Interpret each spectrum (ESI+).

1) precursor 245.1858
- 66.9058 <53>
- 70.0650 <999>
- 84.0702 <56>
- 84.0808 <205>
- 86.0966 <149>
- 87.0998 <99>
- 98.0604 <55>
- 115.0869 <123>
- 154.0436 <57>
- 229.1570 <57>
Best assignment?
The ion is C12H25N2O3+. RT 11.4 min. Collision energy 50.
Peak assignments: 70.0650 C4H8N+ | 84.0808 C5H10N+ | 86.0966 C5H12N+ | 98.0604 C5H8NO+ | 115.0869 C5H11N2O+

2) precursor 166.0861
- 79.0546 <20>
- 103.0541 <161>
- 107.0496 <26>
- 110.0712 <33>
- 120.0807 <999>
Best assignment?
[M+H]+ of Phenylalanine (C9H11NO2); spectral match. NC(Cc1ccccc1)C(=O)O. RT 11.4 min. Collision energy 50.
Peak assignments: 79.0546 C6H7+ | 103.0541 C8H7+ | 107.0496 C7H7O+ | 120.0807 C8H10N+

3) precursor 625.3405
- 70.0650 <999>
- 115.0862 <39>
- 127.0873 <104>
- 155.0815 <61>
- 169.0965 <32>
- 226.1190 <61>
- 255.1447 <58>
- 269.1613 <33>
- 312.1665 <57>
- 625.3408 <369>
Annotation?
The ion is C26H45N10O8+. Class: Polypeptides. RT 11.4 min. Collision energy 50.
Peak assignments: 70.0650 C4H8N+ | 127.0873 C6H11N2O+ | 155.0815 C7H11N2O2+ | 226.1190 C10H16N3O3+ | 255.1447 C11H19N4O3+ | 312.1665 C13H22N5O4+ | 625.3408 C26H45N10O8+ precursor

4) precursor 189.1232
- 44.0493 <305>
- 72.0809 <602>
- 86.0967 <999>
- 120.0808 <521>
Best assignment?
The ion is C8H17N2O3+. Class: Carboxylic acids and derivatives. Possibly formed in the source. RT 11.4 min. Collision energy 50.
Peak assignments: 44.0493 C2H6N+ | 72.0809 C4H10N+ | 86.0967 C5H12N+

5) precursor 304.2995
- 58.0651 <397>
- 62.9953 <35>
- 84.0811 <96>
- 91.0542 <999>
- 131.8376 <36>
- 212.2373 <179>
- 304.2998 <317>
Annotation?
The ion is C21H38N+. Class: Benzene and substituted derivatives. RT 11.4 min. Collision energy 50.
Peak assignments: 58.0651 C3H8N+ | 84.0811 C5H10N+ | 91.0542 C7H7+ | 212.2373 C14H30N+ | 304.2998 C21H38N+ precursor

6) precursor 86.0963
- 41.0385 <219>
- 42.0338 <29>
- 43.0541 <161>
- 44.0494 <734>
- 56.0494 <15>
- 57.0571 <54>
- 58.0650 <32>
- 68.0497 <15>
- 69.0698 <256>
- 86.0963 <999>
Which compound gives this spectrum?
The ion is C5H12N+. RT 11.4 min. Collision energy 50.
Peak assignments: 41.0385 C3H5+ | 43.0541 C3H7+ | 44.0494 C2H6N+ | 58.0650 C3H8N+ | 69.0698 C5H9+ | 86.0963 C5H12N+ precursor

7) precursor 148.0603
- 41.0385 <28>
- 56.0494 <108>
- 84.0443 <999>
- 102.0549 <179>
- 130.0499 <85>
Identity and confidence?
glutamic acid, C5H9NO4, [M+H]+, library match (level 2). SMILES NC(CCC(=O)O)C(=O)O. RT 11.4 min. Collision energy 50.
Peak assignments: 56.0494 C3H6N+ | 84.0443 C4H6NO+ | 102.0549 C4H8NO2+ | 130.0499 C5H8NO3+

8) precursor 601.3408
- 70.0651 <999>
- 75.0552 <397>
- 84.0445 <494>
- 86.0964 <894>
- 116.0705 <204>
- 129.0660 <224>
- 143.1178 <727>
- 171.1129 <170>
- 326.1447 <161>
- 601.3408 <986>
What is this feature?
C24H45N10O8+; most likely C24H44N10O8 as [M+H]+. No structure assigned. Class: Polypeptides. RT 11.4 min. Collision energy 50.
Peak assignments: 70.0651 C4H8N+ | 75.0552 C2H7N2O+ | 84.0445 C4H6NO+ | 86.0964 C5H12N+ | 116.0705 C5H10NO2+ | 129.0660 C5H9N2O2+ | 143.1178 C7H15N2O+ | 171.1129 C8H15N2O2+ | 601.3408 C24H45N10O8+ precursor

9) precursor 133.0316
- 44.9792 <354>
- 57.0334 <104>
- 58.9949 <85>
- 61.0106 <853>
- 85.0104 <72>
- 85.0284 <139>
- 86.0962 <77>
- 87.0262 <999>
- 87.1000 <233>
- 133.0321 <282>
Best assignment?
C5H9O2S+; most likely C5H8O2S as [M+H]+. No structure assigned. RT 11.4 min. Collision energy 50.
Ranked candidates for C5H8O2S [M+H]+: 3-methylsulfanyloxolan-2-one, CSC1CCOC1=O 19% | something else 81%
Peak assignments: 44.9792 CHS+ | 57.0334 C3H5O+ | 58.9949 C2H3S+ | 61.0106 C2H5S+ | 85.0104 C4H5S+ | 85.0284 C4H5O2+ | 87.0262 C4H7S+ | 133.0321 C5H9O2S+ precursor

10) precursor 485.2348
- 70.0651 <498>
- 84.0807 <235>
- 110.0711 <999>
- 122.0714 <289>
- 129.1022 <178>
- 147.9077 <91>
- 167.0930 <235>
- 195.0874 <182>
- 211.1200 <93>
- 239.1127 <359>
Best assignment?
The ion is C20H33N6O8+. Class: Polypeptides. RT 11.4 min. Collision energy 50.
Peak assignments: 70.0651 C4H8N+ | 84.0807 C5H10N+ | 110.0711 C5H8N3+ | 122.0714 C6H8N3+ | 129.1022 C6H13N2O+ | 167.0930 C7H11N4O+ | 195.0874 C8H11N4O2+

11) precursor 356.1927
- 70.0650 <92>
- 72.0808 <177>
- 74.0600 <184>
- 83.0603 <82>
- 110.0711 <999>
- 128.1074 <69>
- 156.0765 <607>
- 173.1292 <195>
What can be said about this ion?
C15H26N5O5+; most likely C15H25N5O5 as [M+H]+. No structure assigned. RT 11.4 min. Collision energy 50.
Ranked candidates for C15H25N5O5 [M+H]+: CC(C)C(NC(=O)C(N)C(C)O)C(=O)NC(Cc1cnc[nH]1)C(=O)O 47% | something else 53%
Peak assignments: 70.0650 C4H8N+ | 72.0808 C4H10N+ | 74.0600 C3H8NO+ | 83.0603 C4H7N2+ | 110.0711 C5H8N3+ | 128.1074 C7H14NO+ | 156.0765 C6H10N3O2+ | 173.1292 C8H17N2O2+

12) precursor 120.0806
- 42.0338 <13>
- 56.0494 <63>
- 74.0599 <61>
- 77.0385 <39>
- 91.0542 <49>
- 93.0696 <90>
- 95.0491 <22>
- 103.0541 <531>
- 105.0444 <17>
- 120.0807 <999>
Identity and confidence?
The ion is C8H10N+. Possibly formed in the source. RT 11.4 min. Collision energy 50.
Peak assignments: 56.0494 C3H6N+ | 77.0385 C6H5+ | 91.0542 C7H7+ | 93.0696 C7H9+ | 103.0541 C8H7+ | 120.0807 C8H10N+ precursor

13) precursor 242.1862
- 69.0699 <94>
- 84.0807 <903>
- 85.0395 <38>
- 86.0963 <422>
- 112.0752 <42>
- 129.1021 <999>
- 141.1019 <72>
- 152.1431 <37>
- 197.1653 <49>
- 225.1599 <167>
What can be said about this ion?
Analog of H-Lys-Leu-OH (CC(C)CC(NC(=O)C(N)CCCCN)C(=O)O); mass difference -18.0106, -H2O. Ion formula C12H24N3O2+. Likely change: water lost: an anhydro form, or an in-source dehydration ion of the same compound. The link is tentative. RT 11.4 min. Collision energy 50.
Peak assignments: 84.0807 C5H10N+ | 86.0963 C5H12N+ | 112.0752 C6H10NO+ | 129.1021 C6H13N2O+ | 197.1653 C11H21N2O+ | 225.1599 C12H21N2O2+

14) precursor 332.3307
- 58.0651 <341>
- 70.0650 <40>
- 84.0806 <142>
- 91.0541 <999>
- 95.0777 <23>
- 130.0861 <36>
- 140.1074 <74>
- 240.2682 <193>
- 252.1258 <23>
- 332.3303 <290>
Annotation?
The ion is C23H42N+. Class: Benzene and substituted derivatives. RT 11.4 min. Collision energy 50.
Peak assignments: 58.0651 C3H8N+ | 70.0650 C4H8N+ | 84.0806 C5H10N+ | 91.0541 C7H7+ | 240.2682 C16H34N+ | 332.3303 C23H42N+ precursor

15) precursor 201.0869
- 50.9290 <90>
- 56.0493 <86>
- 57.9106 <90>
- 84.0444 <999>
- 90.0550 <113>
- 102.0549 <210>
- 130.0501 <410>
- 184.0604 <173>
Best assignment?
The ion is C8H13N2O4+. Class: Carboxylic acids and derivatives. RT 11.4 min. Collision energy 50.
Ranked candidates: Alanine glutamate, CC(N)C(=O)NC(CCC(=O)O)C(=O)O as [M+H-H2O]+ 24% | r-glutamyl alanine, CC(NC(=O)C(N)CCC(=O)O)C(=O)O as [M+H-H2O]+ 7% | 2-amino-5-oxo-5-(prop-2-enoylamino)pentanoic acid, C=CC(=O)NC(=O)CCC(N)C(=O)O as [M+H]+ 4% | something else 65%
Peak assignments: 56.0493 C3H6N+ | 84.0444 C4H6NO+ | 90.0550 C3H8NO2+ | 102.0549 C4H8NO2+ | 130.0501 C5H8NO3+ | 184.0604 C8H10NO4+

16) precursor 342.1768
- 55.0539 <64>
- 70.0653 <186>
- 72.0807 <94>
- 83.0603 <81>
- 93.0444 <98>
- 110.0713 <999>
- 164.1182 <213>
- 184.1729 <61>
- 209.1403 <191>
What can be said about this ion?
C14H24N5O5+; most likely C14H23N5O5 as [M+H]+. No structure assigned. Class: Polypeptides. RT 11.4 min. Collision energy 50.
Ranked candidates for C14H23N5O5 [M+H]+: CC(C)C(NC(=O)C(N)Cc1cnc[nH]1)C(=O)NC(CO)C(=O)O 48% | something else 52%
Peak assignments: 55.0539 C4H7+ | 70.0653 C4H8N+ | 72.0807 C4H10N+ | 83.0603 C4H7N2+ | 93.0444 C5H5N2+ | 110.0713 C5H8N3+ | 164.1182 C9H14N3+ | 209.1403 C10H17N4O+

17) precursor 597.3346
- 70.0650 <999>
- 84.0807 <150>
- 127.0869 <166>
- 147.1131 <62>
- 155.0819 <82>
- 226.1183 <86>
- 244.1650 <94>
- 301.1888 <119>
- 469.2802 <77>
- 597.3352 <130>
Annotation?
C26H45N8O8+; most likely C26H44N8O8 as [M+H]+. No structure assigned. RT 11.4 min. Collision energy 50.
Ranked candidates for C26H44N8O8 [M+H]+: CC(N)C(=O)NCC(=O)N1CCCC1C(=O)NC(C)C(=O)NCC(=O)N1CCCC1C(=O)NC(CCCCN)C(=O)O (in silico) 19% | something else 81%
Peak assignments: 70.0650 C4H8N+ | 84.0807 C5H10N+ | 127.0869 C6H11N2O+ | 147.1131 C6H15N2O2+ | 155.0819 C7H11N2O2+ | 226.1183 C10H16N3O3+ | 244.1650 C11H22N3O3+ | 301.1888 C14H21N8+ | 597.3352 C26H45N8O8+ precursor

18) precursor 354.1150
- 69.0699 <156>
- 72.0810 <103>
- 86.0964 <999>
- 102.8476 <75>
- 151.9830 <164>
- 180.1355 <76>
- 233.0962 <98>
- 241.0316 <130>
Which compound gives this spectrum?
C12H24N3O5S2+; most likely C12H23N3O5S2 as [M+H]+. No structure assigned. Class: Carboxylic acids and derivatives. RT 11.4 min. Collision energy 50.
Ranked candidates for C12H23N3O5S2 [M+H]+: CCC(C)C(N)C(=O)NC(CSSCC(N)C(=O)O)C(=O)O (in silico) 20% | something else 80%
Peak assignments: 69.0699 C5H9+ | 72.0810 C4H10N+ | 86.0964 C5H12N+ | 151.9830 C3H6NO2S2+ | 233.0962 C9H17N2O3S+ | 241.0316 C6H13N2O4S2+

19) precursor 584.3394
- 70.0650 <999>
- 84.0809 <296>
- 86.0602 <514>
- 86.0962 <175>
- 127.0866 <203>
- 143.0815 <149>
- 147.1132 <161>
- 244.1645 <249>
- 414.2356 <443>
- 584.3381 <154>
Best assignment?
C26H46N7O8+; most likely C26H45N7O8 as [M+H]+. No structure assigned. RT 11.4 min. Collision energy 50.
Peak assignments: 70.0650 C4H8N+ | 84.0809 C5H10N+ | 86.0602 C4H8NO+ | 86.0962 C5H12N+ | 127.0866 C6H11N2O+ | 143.0815 C6H11N2O2+ | 147.1132 C6H15N2O2+ | 244.1645 C11H22N3O3+ | 414.2356 C20H34N2O7+• | 584.3381 C26H46N7O8+ precursor

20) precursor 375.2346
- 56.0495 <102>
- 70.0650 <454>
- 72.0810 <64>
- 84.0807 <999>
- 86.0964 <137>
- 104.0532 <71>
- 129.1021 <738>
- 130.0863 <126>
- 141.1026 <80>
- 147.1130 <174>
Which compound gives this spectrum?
C15H31N6O5+; most likely C15H30N6O5 as [M+H]+. No structure assigned. Class: Polypeptides. RT 11.4 min. Collision energy 50.
Peak assignments: 56.0495 C3H6N+ | 70.0650 C4H8N+ | 72.0810 C4H10N+ | 84.0807 C5H10N+ | 86.0964 C5H12N+ | 129.1021 C6H13N2O+ | 130.0863 C6H12NO2+ | 141.1026 C7H13N2O+ | 147.1130 C6H15N2O2+

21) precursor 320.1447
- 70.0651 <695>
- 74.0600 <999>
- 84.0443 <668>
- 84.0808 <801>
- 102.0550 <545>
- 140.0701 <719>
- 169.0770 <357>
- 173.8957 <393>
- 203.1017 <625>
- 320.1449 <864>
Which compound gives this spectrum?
C12H22N3O7+; most likely C12H21N3O7 as [M+H]+. No structure assigned. RT 11.4 min. Collision energy 50.
Ranked candidates for C12H21N3O7 [M+H]+: Thr-Glu-Ala, CC(NC(=O)C(CCC(=O)O)NC(=O)C(N)C(C)O)C(=O)O 8% | Thr-Ala-Glu, CC(NC(=O)C(N)C(C)O)C(=O)NC(CCC(=O)O)C(=O)O 3% | something else 89%
Peak assignments: 70.0651 C4H8N+ | 74.0600 C3H8NO+ | 84.0443 C4H6NO+ | 84.0808 C5H10N+ | 102.0550 C4H8NO2+ | 140.0701 C7H10NO2+ | 203.1017 C8H15N2O4+ | 320.1449 C12H22N3O7+ precursor

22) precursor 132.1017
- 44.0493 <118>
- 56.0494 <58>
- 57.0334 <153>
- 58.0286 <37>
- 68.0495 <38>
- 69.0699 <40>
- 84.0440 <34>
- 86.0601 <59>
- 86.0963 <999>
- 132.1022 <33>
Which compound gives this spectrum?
Tentative: Leucine (C6H13NO2, [M+H]+), CC(C)CC(N)C(=O)O, or a close isomer. Ambiguous: Norleucine (CCCCC(N)C(=O)O) fits too. RT 11.4 min. Collision energy 50.
Peak assignments: 44.0493 C2H6N+ | 69.0699 C5H9+ | 86.0963 C5H12N+ | 132.1022 C6H14NO2+ precursor

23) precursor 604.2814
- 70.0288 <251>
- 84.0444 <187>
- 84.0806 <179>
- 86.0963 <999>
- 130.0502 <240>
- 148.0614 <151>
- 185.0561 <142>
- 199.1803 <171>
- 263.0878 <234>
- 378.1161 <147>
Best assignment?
C25H42N5O12+; most likely C25H41N5O12 as [M+H]+. No structure assigned. Class: Polypeptides. RT 11.4 min. Collision energy 50.
Peak assignments: 70.0288 C3H4NO+ | 84.0444 C4H6NO+ | 84.0806 C5H10N+ | 86.0963 C5H12N+ | 130.0502 C5H8NO3+ | 148.0614 C6H6N5+ | 185.0561 C7H9N2O4+ | 199.1803 C11H23N2O+ | 263.0878 C9H15N2O7+ | 378.1161 C15H22O11+•

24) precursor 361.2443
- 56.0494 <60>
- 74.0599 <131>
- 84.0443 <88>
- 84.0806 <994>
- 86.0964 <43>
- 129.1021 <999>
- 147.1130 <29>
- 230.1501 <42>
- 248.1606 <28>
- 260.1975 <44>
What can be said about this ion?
C16H33N4O5+; most likely C16H32N4O5 as [M+H]+. No structure assigned. RT 11.4 min. Collision energy 50.
Ranked candidates for C16H32N4O5 [M+H]+: Thr-Lys-Leu, CC(C)CC(NC(=O)C(CCCCN)NC(=O)C(N)C(C)O)C(=O)O 27% | Thr-Lys-Ile, CCC(C)C(NC(=O)C(CCCCN)NC(=O)C(N)C(C)O)C(=O)O 5% | something else 68%
Peak assignments: 56.0494 C3H6N+ | 74.0599 C3H8NO+ | 84.0443 C4H6NO+ | 84.0806 C5H10N+ | 86.0964 C5H12N+ | 129.1021 C6H13N2O+ | 230.1501 C10H20N3O3+ | 260.1975 C12H26N3O3+

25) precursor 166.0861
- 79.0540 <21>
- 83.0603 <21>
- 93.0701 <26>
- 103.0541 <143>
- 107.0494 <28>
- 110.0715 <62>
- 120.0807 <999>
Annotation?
The ion is C9H12NO2+. Class: Carboxylic acids and derivatives. Possibly formed in the source. RT 11.4 min. Collision energy 50.
Peak assignments: 103.0541 C8H7+ | 120.0807 C8H10N+

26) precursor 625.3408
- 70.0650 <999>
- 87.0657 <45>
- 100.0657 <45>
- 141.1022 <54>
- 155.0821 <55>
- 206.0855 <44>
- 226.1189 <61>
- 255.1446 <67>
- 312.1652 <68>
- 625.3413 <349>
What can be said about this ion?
The ion is C26H45N10O8+. Class: Polypeptides. RT 11.4 min. Collision energy 50.
Peak assignments: 70.0650 C4H8N+ | 141.1022 C7H13N2O+ | 155.0821 C7H11N2O2+ | 226.1189 C10H16N3O3+ | 312.1652 C12H26NO8+ | 625.3413 C26H45N10O8+ precursor

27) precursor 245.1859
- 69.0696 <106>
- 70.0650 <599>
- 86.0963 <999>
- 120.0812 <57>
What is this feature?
C12H25N2O3+; most likely C12H24N2O3 as [M+H]+. No structure assigned. Class: Carboxylic acids and derivatives. RT 11.4 min. Collision energy 50.
Peak assignments: 69.0696 C5H9+ | 70.0650 C4H8N+ | 86.0963 C5H12N+ | 120.0812 C8H10N+

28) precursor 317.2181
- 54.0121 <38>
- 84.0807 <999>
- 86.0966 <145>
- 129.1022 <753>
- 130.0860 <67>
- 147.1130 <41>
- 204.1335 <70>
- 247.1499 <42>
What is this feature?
C14H29N4O4+; most likely C14H28N4O4 as [M+H]+. No structure assigned. Class: Polypeptides. RT 11.4 min. Collision energy 50.
Peak assignments: 84.0807 C5H10N+ | 86.0966 C5H12N+ | 129.1022 C6H13N2O+ | 130.0860 C6H12NO2+ | 147.1130 C6H15N2O2+ | 204.1335 C8H18N3O3+

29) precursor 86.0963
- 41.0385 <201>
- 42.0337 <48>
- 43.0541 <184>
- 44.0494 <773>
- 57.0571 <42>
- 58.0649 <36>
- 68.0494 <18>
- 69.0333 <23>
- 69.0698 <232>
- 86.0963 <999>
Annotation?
The ion is C5H12N+. RT 11.5 min. Collision energy 50.
Peak assignments: 41.0385 C3H5+ | 42.0337 C2H4N+ | 43.0541 C3H7+ | 44.0494 C2H6N+ | 58.0649 C3H8N+ | 69.0698 C5H9+ | 86.0963 C5H12N+ precursor

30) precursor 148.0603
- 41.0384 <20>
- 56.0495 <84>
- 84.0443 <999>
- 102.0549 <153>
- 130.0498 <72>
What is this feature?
Putatively glutamic acid (C5H9NO4, [M+H]+): NC(CCC(=O)O)C(=O)O. RT 11.5 min. Collision energy 50.
Peak assignments: 56.0495 C3H6N+ | 84.0443 C4H6NO+ | 102.0549 C4H8NO2+ | 130.0498 C5H8NO3+

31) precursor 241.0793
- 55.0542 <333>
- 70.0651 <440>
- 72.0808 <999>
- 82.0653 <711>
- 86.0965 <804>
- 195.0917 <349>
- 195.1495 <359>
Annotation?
The ion is C8H14N2NaO5+. Class: Carboxylic acids and derivatives. RT 11.5 min. Collision energy 50.
Ranked candidates for C8H14N2O5 [M+Na]+: Alanine glutamate, CC(N)C(=O)NC(CCC(=O)O)C(=O)O 24% | something else 76%
Peak assignments: 55.0542 C4H7+ | 70.0651 C4H8N+ | 72.0808 C4H10N+ | 82.0653 C5H8N+ | 86.0965 C5H12N+

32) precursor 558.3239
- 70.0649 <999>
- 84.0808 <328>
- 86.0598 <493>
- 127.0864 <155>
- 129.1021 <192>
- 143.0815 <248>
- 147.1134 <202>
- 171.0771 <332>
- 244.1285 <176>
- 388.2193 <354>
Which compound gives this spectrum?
C24H44N7O8+; most likely C24H43N7O8 as [M+H]+. No structure assigned. Class: Carboxylic acids and derivatives. RT 11.5 min. Collision energy 50.
Peak assignments: 70.0649 C4H8N+ | 84.0808 C5H10N+ | 86.0598 C4H8NO+ | 127.0864 C6H11N2O+ | 129.1021 C6H13N2O+ | 143.0815 C6H11N2O2+ | 147.1134 C6H15N2O2+ | 171.0771 C7H11N2O3+ | 244.1285 C10H18N3O4+ | 388.2193 C16H30N5O6+

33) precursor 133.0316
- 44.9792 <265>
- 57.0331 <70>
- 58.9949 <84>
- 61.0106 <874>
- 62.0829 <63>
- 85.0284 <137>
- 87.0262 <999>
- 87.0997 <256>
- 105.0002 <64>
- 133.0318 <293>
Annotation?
The ion is C5H9O2S+. RT 11.5 min. Collision energy 50.
Peak assignments: 44.9792 CHS+ | 57.0331 C3H5O+ | 58.9949 C2H3S+ | 61.0106 C2H5S+ | 85.0284 C4H5O2+ | 87.0262 C4H7S+ | 105.0002 C3H5O2S+ | 133.0318 C5H9O2S+ precursor

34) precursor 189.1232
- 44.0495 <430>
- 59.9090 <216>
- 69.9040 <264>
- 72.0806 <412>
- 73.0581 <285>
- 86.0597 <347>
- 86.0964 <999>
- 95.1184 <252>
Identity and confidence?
The ion is C8H17N2O3+. Class: Carboxylic acids and derivatives. Possibly formed in the source. RT 11.5 min. Collision energy 50.
Peak assignments: 44.0495 C2H6N+ | 72.0806 C4H10N+ | 86.0597 C4H8NO+ | 86.0964 C5H12N+

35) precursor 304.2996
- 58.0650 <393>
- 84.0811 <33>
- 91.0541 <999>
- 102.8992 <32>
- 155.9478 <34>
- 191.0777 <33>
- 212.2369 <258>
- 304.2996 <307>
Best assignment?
The ion is C21H38N+. Class: Benzene and substituted derivatives. RT 11.5 min. Collision energy 50.
Peak assignments: 58.0650 C3H8N+ | 91.0541 C7H7+ | 212.2369 C14H30N+ | 304.2996 C21H38N+ precursor

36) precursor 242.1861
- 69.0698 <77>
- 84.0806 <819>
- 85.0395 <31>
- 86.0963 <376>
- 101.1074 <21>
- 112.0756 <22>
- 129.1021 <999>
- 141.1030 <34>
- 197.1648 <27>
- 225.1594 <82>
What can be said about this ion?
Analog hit: H-Lys-Leu-OH | CC(C)CC(NC(=O)C(N)CCCCN)C(=O)O | [M+H]+ | delta -18.0106 | -H2O. Ion formula C12H24N3O2+. Reads as water lost: an anhydro form, or an in-source dehydration ion of the same compound. The scaffold is a hypothesis. RT 11.5 min. Collision energy 50.
Peak assignments: 84.0806 C5H10N+ | 86.0963 C5H12N+ | 101.1074 C5H13N2+ | 112.0756 C6H10NO+ | 129.1021 C6H13N2O+ | 197.1648 C11H21N2O+ | 225.1594 C12H21N2O2+

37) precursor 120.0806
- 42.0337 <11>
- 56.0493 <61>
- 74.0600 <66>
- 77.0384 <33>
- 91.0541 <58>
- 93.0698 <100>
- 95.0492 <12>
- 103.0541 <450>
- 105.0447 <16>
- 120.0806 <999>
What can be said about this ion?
The ion is C8H10N+. Possibly formed in the source. RT 11.5 min. Collision energy 50.
Peak assignments: 56.0493 C3H6N+ | 77.0384 C6H5+ | 91.0541 C7H7+ | 93.0698 C7H9+ | 103.0541 C8H7+ | 120.0806 C8H10N+ precursor

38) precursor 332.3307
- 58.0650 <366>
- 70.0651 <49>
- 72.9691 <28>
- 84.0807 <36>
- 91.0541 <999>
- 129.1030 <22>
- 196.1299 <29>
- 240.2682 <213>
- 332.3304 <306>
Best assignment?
[M]+ of C23H42N: Benzyl-dimethyl-tetradecylammonium, CCCCCCCCCCCCCC[N+](C)(C)Cc1ccccc1, or an isomer much like it. Class: Benzene and substituted derivatives. RT 11.5 min. Collision energy 50.
Ranked candidates for C23H42N [M]+: Benzyl-dimethyl-tetradecylammonium, CCCCCCCCCCCCCC[N+](C)(C)Cc1ccccc1 97% | something else 3%
Peak assignments: 58.0650 C3H8N+ | 70.0651 C4H8N+ | 91.0541 C7H7+ | 240.2682 C16H34N+ | 332.3304 C23H42N+ precursor

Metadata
Organism: Escherichia coli
Acquired on: Thermo Orbitrap Exploris 240
Dose: 4x MIC
Strain: clinical isolate
Material: culture supernatant
Time: 4 h
Title: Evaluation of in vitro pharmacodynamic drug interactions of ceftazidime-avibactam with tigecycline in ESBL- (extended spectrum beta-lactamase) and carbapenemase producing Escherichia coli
